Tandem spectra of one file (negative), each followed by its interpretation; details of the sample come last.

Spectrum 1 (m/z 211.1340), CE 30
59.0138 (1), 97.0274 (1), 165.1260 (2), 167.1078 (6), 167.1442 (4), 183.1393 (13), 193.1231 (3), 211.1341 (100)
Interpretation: The ion is C12H19O3-. (p = 1.00). Observed at 10.0 min.
Assigned peaks: 211.1341: C12H19O3- (precursor); 193.1231: C12H17O2-; 183.1393: C11H19O2-; 167.1442: C11H19O-; 167.1078: C10H15O2-; 59.0138: C2H3O2-

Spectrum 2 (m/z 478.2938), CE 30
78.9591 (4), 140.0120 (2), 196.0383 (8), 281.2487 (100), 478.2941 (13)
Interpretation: LPE 18:1, C23H46NO7P, [M-H]-; lysophosphatidylethanolamine by its class-specific fragments. The chain is known only by its carbons and double bonds. Observed at 9.9 min.
Assigned peaks: 478.2941: C23H45NO7P- (precursor); 281.2487: C18H33O2-; 196.0383: C5H11NO5P-

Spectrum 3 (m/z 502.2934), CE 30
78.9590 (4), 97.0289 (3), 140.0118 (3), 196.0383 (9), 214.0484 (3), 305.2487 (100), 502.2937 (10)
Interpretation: lysophosphatidylethanolamine; LPE 20:3; C25H46NO7P; [M-H]-. Observed at 9.7 min.
Assigned peaks: 502.2937: C25H45NO7P- (precursor); 305.2487: C20H33O2-; 196.0383: C5H11NO5P-; 78.9590: O3P-

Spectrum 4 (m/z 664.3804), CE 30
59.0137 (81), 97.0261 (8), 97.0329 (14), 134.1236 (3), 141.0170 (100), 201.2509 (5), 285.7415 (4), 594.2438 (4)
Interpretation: Level 4: C39H48FN7O2 | [M-H]-. Observed at 10.4 min.
Assigned peaks: 97.0329: C5H4FN-•; 59.0137: C2H3O2-

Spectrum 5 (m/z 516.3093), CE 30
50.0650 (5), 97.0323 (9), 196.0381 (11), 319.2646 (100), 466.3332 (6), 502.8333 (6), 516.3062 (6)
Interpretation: Lipid: LPE 21:3 (C26H48NO7P, [M-H]-). The chain is known only by its carbons and double bonds. Observed at 10.0 min.
Assigned peaks: 516.3062: C26H47NO7P- (precursor); 319.2646: C21H35O2-; 196.0381: C5H11NO5P-

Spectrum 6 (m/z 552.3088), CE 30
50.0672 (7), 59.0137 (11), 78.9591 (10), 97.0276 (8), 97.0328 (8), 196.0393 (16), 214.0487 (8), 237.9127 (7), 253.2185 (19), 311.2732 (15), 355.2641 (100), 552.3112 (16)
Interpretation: [M-H]- of LPE 24:6, C29H48NO7P (rule-based lipid annotation). The chain is known only by its carbons and double bonds. Observed at 9.8 min.
Assigned peaks: 552.3112: C29H47NO7P- (precursor); 311.2732: C23H35-; 253.2185: C16H29O2-; 214.0487: C5H13NO6P-; 78.9591: O3P-; 59.0137: C2H3O2-

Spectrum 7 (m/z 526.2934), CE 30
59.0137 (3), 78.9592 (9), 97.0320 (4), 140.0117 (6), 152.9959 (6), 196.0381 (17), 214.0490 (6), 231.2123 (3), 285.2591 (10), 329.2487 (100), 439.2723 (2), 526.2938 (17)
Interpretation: Lipid: LPE 22:5 (C27H46NO7P, [M-H]-). The chain is known only by its carbons and double bonds. Observed at 9.6 min.
Assigned peaks: 526.2938: C27H45NO7P- (precursor); 329.2487: C22H33O2-; 285.2591: C21H33-; 214.0490: C5H13NO6P-; 196.0381: C5H11NO5P-; 152.9959: C3H6O5P-; 140.0117: C2H7NO4P-; 78.9592: O3P-

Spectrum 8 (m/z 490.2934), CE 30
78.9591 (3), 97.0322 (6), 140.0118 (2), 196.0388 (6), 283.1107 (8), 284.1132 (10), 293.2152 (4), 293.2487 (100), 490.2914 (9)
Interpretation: Lipid: LPE 19:2 (C24H46NO7P, [M-H]-). Double-bond position and branching are not determined. Observed at 9.7 min.
Assigned peaks: 490.2914: C24H45NO7P- (precursor); 293.2487: C19H33O2-; 196.0388: C5H11NO5P-

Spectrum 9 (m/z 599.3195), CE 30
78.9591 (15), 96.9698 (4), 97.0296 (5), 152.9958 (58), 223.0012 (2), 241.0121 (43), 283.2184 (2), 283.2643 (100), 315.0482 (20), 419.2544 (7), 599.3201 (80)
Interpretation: [M-H]- of LPI 18:0, C27H53O12P (rule-based lipid annotation). Observed at 9.4 min.
Assigned peaks: 599.3201: C27H52O12P- (precursor); 419.2544: C21H40O6P-; 315.0482: C9H16O10P-; 283.2643: C18H35O2-; 241.0121: C6H10O8P-; 152.9958: C3H6O5P-; 97.0296: C5H5O2-; 78.9591: O3P-

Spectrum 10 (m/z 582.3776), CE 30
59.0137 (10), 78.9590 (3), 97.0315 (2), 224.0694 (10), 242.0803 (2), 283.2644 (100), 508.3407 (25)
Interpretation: C26H54NO7P, seen as [M+CH3COO]-: LPC 18:0. The spectrum gives chain length, not branching or attachment site. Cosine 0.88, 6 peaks. Observed at 10.3 min.
Assigned peaks: 508.3407: C25H51NO7P-; 283.2644: C18H35O2-; 242.0803: C7H17NO6P-; 224.0694: C7H15NO5P-; 78.9590: O3P-

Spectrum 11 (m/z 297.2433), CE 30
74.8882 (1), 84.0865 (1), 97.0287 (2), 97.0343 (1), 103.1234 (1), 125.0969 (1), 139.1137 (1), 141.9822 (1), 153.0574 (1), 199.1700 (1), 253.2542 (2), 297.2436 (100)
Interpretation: The ion is C18H33O3-. (p = 0.99). Observed at 9.5 min.
Assigned peaks: 297.2436: C18H33O3- (precursor); 253.2542: C17H33O-; 199.1700: C12H23O2-; 139.1137: C9H15O-; 125.0969: C8H13O-; 97.0287: C5H5O2-

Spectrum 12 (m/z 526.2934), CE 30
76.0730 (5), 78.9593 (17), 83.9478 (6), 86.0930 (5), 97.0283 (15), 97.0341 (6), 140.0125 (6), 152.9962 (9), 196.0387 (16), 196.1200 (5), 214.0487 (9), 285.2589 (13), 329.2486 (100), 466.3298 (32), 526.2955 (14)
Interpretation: Lipid: LPE 22:5 (C27H46NO7P, [M-H]-). Double-bond position and branching are not determined. Observed at 9.9 min.
Assigned peaks: 526.2955: C27H45NO7P- (precursor); 329.2486: C22H33O2-; 285.2589: C21H33-; 214.0487: C5H13NO6P-; 196.0387: C5H11NO5P-; 152.9962: C3H6O5P-; 140.0125: C2H7NO4P-; 78.9593: O3P-

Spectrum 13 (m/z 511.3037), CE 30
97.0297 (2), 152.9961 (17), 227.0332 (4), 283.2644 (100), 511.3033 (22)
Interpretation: lysophosphatidylglycerol; LPG 18:0; C24H49O9P; [M-H]-. The spectrum gives chain length, not branching or attachment site. Observed at 9.6 min.
Assigned peaks: 511.3033: C24H48O9P- (precursor); 283.2644: C18H35O2-; 152.9961: C3H6O5P-

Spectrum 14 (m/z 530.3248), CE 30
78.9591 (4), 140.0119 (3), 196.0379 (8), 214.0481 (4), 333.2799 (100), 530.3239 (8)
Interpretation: Level 3: LPE 22:3 | C27H50NO7P | [M-H]-. Observed at 10.4 min.
Assigned peaks: 530.3239: C27H49NO7P- (precursor); 333.2799: C22H37O2-; 214.0481: C5H13NO6P-; 196.0379: C5H11NO5P-

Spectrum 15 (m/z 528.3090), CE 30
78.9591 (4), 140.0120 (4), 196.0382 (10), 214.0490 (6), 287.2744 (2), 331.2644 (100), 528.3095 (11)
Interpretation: Lipid: LPE 22:4 (C27H48NO7P, [M-H]-). Double-bond position and branching are not determined. Observed at 9.9 min.
Assigned peaks: 528.3095: C27H47NO7P- (precursor); 331.2644: C22H35O2-; 214.0490: C5H13NO6P-; 196.0382: C5H11NO5P-; 78.9591: O3P-

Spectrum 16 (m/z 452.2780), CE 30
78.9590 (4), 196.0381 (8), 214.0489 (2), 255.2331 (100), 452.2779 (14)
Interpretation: Fragments are those of a lysophosphatidylethanolamine. Mass fits LPE 16:0, C21H44NO7P, as [M-H]-. Observed at 9.5 min.
Assigned peaks: 452.2779: C21H43NO7P- (precursor); 255.2331: C16H31O2-; 196.0381: C5H11NO5P-

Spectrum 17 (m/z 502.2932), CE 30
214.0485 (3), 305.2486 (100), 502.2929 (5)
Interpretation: [M-H]- of LPE 20:3, C25H46NO7P (rule-based lipid annotation). Observed at 9.4 min.
Assigned peaks: 502.2929: C25H45NO7P- (precursor); 305.2486: C20H33O2-

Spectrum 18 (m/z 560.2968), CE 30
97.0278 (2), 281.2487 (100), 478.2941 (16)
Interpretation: Not annotated. Observed at 9.5 min.

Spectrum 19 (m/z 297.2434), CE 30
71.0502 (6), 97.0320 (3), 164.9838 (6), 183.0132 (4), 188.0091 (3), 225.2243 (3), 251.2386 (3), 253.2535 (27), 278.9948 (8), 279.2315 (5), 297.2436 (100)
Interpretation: The ion is C18H33O3-. Class: Fatty Acyls. (p = 1.00). Observed at 10.5 min.
Assigned peaks: 297.2436: C18H33O3- (precursor); 279.2315: C18H31O2-; 253.2535: C17H33O-; 251.2386: C17H31O-; 71.0502: C4H7O-

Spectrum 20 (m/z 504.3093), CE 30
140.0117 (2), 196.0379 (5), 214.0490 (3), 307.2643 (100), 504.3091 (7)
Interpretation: Level 3: LPE 20:2 | C25H48NO7P | [M-H]-. Observed at 10.1 min.
Assigned peaks: 504.3091: C25H47NO7P- (precursor); 307.2643: C20H35O2-; 196.0379: C5H11NO5P-

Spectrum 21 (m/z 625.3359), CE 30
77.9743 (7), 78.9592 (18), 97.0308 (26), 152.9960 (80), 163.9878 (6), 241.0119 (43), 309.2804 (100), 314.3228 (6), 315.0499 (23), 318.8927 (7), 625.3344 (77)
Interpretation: Lipid: LPI 20:1 (C29H55O12P, [M-H]-). Double-bond position and branching are not determined. Observed at 9.5 min.
Assigned peaks: 625.3344: C29H54O12P- (precursor); 309.2804: C20H37O2-; 241.0119: C6H10O8P-; 152.9960: C3H6O5P-; 78.9592: O3P-

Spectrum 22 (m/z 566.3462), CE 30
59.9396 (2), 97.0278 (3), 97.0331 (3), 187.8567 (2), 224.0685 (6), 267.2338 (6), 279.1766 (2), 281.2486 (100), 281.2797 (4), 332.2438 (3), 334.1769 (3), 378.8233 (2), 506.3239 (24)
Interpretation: [M+HCOO]- of LPC 18:1, C26H52NO7P (rule-based lipid annotation). Double-bond position and branching are not determined. Observed at 9.6 min.
Assigned peaks: 506.3239: C25H49NO7P-; 281.2486: C18H33O2-; 267.2338: C17H31O2-; 224.0685: C7H15NO5P-

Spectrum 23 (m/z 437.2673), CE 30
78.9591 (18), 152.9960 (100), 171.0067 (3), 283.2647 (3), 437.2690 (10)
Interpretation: C21H43O7P, seen as [M-H]-: LPA 18:0. Belongs to lysophosphatidic acid. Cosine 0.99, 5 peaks. Observed at 9.7 min.
Assigned peaks: 437.2690: C21H42O7P- (precursor); 283.2647: C18H35O2-; 171.0067: C3H8O6P-; 152.9960: C3H6O5P-; 78.9591: O3P-

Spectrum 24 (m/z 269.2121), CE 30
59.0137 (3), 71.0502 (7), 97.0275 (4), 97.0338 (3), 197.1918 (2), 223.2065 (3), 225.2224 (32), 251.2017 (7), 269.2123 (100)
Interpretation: The ion is C16H29O3-. Class: Fatty Acyls. (p = 1.00). Observed at 9.6 min.
Assigned peaks: 269.2123: C16H29O3- (precursor); 251.2017: C16H27O2-; 225.2224: C15H29O-; 223.2065: C15H27O-; 197.1918: C13H25O-; 71.0502: C4H7O-; 59.0137: C2H3O2-

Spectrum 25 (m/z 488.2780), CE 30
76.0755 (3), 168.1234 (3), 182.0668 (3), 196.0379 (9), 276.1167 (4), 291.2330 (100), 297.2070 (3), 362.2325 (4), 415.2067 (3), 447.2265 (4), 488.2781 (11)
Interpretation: lysophosphatidylethanolamine; LPE 19:3; C24H44NO7P; [M-H]-. Observed at 9.3 min.
Assigned peaks: 488.2781: C24H43NO7P- (precursor); 291.2330: C19H31O2-; 196.0379: C5H11NO5P-

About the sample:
Source: Mus musculus
MS platform: Thermo Q Exactive Plus Orbitrap
Preparation in this study: Cell pellets extracted with methyl-tert-butyl ether in HCl/methanol with SPLASH lipid standards; organic phase dried. Reversed-phase C18 LC (Vanquish Horizon), Q Exactive Plus, positive and negative modes, ddMS2.
Strain: N2A Piezo1 knockout cell line
Material: Neuro2A cells
Time: 48 hours after transfection
Method: negative ionization, reversed phase lipidomics
Sample: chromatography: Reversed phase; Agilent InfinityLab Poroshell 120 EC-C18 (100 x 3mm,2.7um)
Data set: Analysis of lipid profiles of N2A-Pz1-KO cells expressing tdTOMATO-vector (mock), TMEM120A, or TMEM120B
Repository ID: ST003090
